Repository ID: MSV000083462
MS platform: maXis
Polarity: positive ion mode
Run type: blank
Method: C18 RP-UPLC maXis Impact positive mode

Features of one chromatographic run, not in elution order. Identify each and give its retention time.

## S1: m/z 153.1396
[96.0807 6] [C6H10N+ (C3H7N lost)]
[124.0879 5]
[125.1066 11] [C7H13N2+ (C2H4 lost)]
[153.1391 100] [precursor]
## S2: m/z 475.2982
[184.0750 3]
[251.0468 99]
[252.0521 10]
[307.1086 100] [C16H20O4P+ (C12H24 lost)]
[308.1134 23]
[309.1153 3]
[363.1188 5]
[363.1717 97] [C20H28O4P+ (C8H16 lost)]
[364.1761 22]
[365.1759 4]
[419.2369 6] [C24H36O4P+ (C4H8 lost)]
[420.2381 4]
## S3: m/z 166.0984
[83.0613 28] [C4H7N2+ (C4H5NO lost)]
[107.0609 12] [C6H7N2+ (C2H5NO lost)]
[122.0846 4]
[123.0922 12] [C7H11N2+ (HNCO lost)]
[124.0872 100] [C6H10N3+ (C2H2O lost)]
[125.0752 5]
[147.0917 4]
[148.0853 18]
[149.0846 3]
[149.1036 3]
[166.1017 4]
## S4: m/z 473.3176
[184.0734 8]
[249.0651 18] [C13H14O3P+]
[305.1296 50] [C17H22O3P+ (C12H24 lost)]
[306.1340 10]
[361.1921 100] [C21H30O3P+ (C8H16 lost)]
[362.1964 32]
[363.1981 4]
[417.2549 26] [C25H38O3P+ (C4H8 lost)]
[418.2586 10]
## S5: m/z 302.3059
[88.0768 12] [C4H10NO+]
[106.0860 9] [C4H12NO2+ (C14H28 lost)]
[164.9853 10]
[166.9823 4]
[167.0240 5]
[184.9903 8]
[284.2921 12] [C18H38NO+ (H2O lost)]
[302.3050 100] [precursor]
## S6: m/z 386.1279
[106.0632 7]
[108.0463 13]
[131.0005 5]
[149.0122 5]
[156.0128 9] [C6H6NO2S+]
[167.0226 5]
[215.0891 13] [C14H15S+ (C4H5N5O3 lost)]
[229.1082 100] [C12H13N4O+ (C6H7NO2S lost)]
[230.1157 31] [C14H16NO2+ (C4H4N4OS lost)]
[231.1243 54] [C12H15N4O+ (C6H5NO2S lost)]
[232.1235 6]
[245.1058 5]
[293.0679 5]
[305.1231 6]
[320.1544 6] [C18H18N5O+ (H2O2S lost)]
[331.2094 6]
[383.3091 9]
[386.1242 46]
## S7: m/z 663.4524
[383.1399 9] [C22H24O4P+]
[439.2069 18] [C26H32O4P+]
[440.2054 8]
[495.2642 100] [C30H40O4P+ (C12H24 lost)]
[496.2700 27]
[551.3303 76] [C34H48O4P+ (C8H16 lost)]
[552.3317 30]
[553.3398 6] [C34H50O4P+ (C8H14 lost)]
[607.3911 36] [C38H56O4P+ (C4H8 lost)]
[608.3884 14]
[609.3928 5]
[663.4542 13] [precursor]
## S8: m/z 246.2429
[70.0669 3]
[88.0764 16]
[102.0969 2]
[106.0860 12]
[149.0127 2]
[167.0241 2]
[184.2071 2] [C12H26N+ (C2H6O2 lost)]
[202.2183 2] [C12H28NO+ (C2H4O lost)]
[228.2317 25] [C14H30NO+ (H2O lost)]
[229.2353 3]
[246.2436 100] [precursor]

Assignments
S1 (153.1396): Ion formula C9H17N2+; adduct and structure open. Class: Azepanes. Eluted at 11.7 min.
S2 (475.2982): Ion C28H44O4P+, likely [M+H]+ of C28H43O4P; structure open. Class: Organic phosphoric acids and derivatives. Eluted at 8.2 min.
Structure candidates for C28H43O4P [M+H]+, most likely first: bis(2,4-ditert-butylphenyl) hydrogen phosphate, CC(C)(C)c1ccc(OP(=O)(O)Oc2ccc(C(C)(C)C)cc2C(C)(C)C)c(C(C)(C)C)c1 (30%) | bis(2,6-ditert-butylphenyl) hydrogen phosphate, CC(C)(C)c1cccc(C(C)(C)C)c1OP(=O)(O)Oc1c(C(C)(C)C)cccc1C(C)(C)C (7%) | CC(C)(C)CC(C)(C)c1ccc(OP(=O)(O)Oc2ccc(C(C)(C)CC(C)(C)C)cc2)cc1 (4%) | bis(3,5-ditert-butylphenyl) hydrogen phosphate, CC(C)(C)c1cc(OP(=O)(O)Oc2cc(C(C)(C)C)cc(C(C)(C)C)c2)cc(C(C)(C)C)c1 (3%) | something else (56%)
S3 (166.0984): Ion C8H12N3O+, likely [M+H]+ of C8H11N3O; structure open. Eluted at 12.2 min.
Structure candidates for C8H11N3O [M+H]+, most likely first: N-(2,5-dimethylpyrimidin-4-yl)acetamide, CC(=O)Nc1nc(C)ncc1C (in silico) (5%) | N-(4,6-dimethylpyrimidin-2-yl)acetamide, CC(=O)Nc1nc(C)cc(C)n1 (4%) | CC(=O)Nc1cnc(C)nc1C (in silico) (3%) | something else (88%)
S4 (473.3176): Ion C29H46O3P+, likely [M+H]+ of C29H45O3P; structure open. Class: Benzene and substituted derivatives. Confidence 0.94. Eluted at 9.3 min.
Structure candidates for C29H45O3P [M+H]+, most likely first: CC(C)(C)c1ccc(OP(C)(=O)Oc2ccc(C(C)(C)C)cc2C(C)(C)C)c(C(C)(C)C)c1 (25%) | bis(2,4-ditert-butylphenyl) methyl phosphite, COP(Oc1ccc(C(C)(C)C)cc1C(C)(C)C)Oc1ccc(C(C)(C)C)cc1C(C)(C)C (14%) | Cc1cc(C(C)(C)C)c(OP(O)Oc2ccc(C(C)(C)C)cc2C(C)(C)C)c(C(C)(C)C)c1 (11%) | something else (50%)
S5 (302.3059): Ion C18H40NO2+, likely [M+H]+ of C18H39NO2; structure open. Confidence 0.93. Eluted at 6.1 min.
Structure candidates, most likely first: 2,2'-(Tetradecylimino)diethanol, CCCCCCCCCCCCCCN(CCO)CCO as [M+H]+ (32%) | stearic acid, CCCCCCCCCCCCCCCCCC(=O)O as [M+NH4]+ (27%) | something else (41%)
S6 (386.1279): Ion C18H20N5O3S+, likely [M+H]+ of C18H19N5O3S; structure open. Class: Benzene and substituted derivatives. Confidence 0.98. Eluted at 5.4 min.
Structure candidates for C18H19N5O3S [M+H]+, most likely first: Nc1ccc(S(=O)(=O)Nc2nc3ccccc3nc2N2CCOCC2)cc1 (11%) | something else (89%)
S7 (663.4524): [M+H]+, C42H63O4P, CC(C)(C)c1ccc(OP(=O)(Oc2ccc(C(C)(C)C)cc2C(C)(C)C)Oc2ccc(C(C)(C)C)cc2C(C)(C)C)c(C(C)(C)C)c1, Tris(2,4-di-tert-butylphenyl)phosphate [level 2]. Compound class: Organic acids and derivatives / Organic phosphoric acids and derivatives. Eluted at 11.4 min.
S8 (246.2429): Ion formula C14H32NO2+; adduct and structure open. Confidence 1.00. Eluted at 4.6 min.
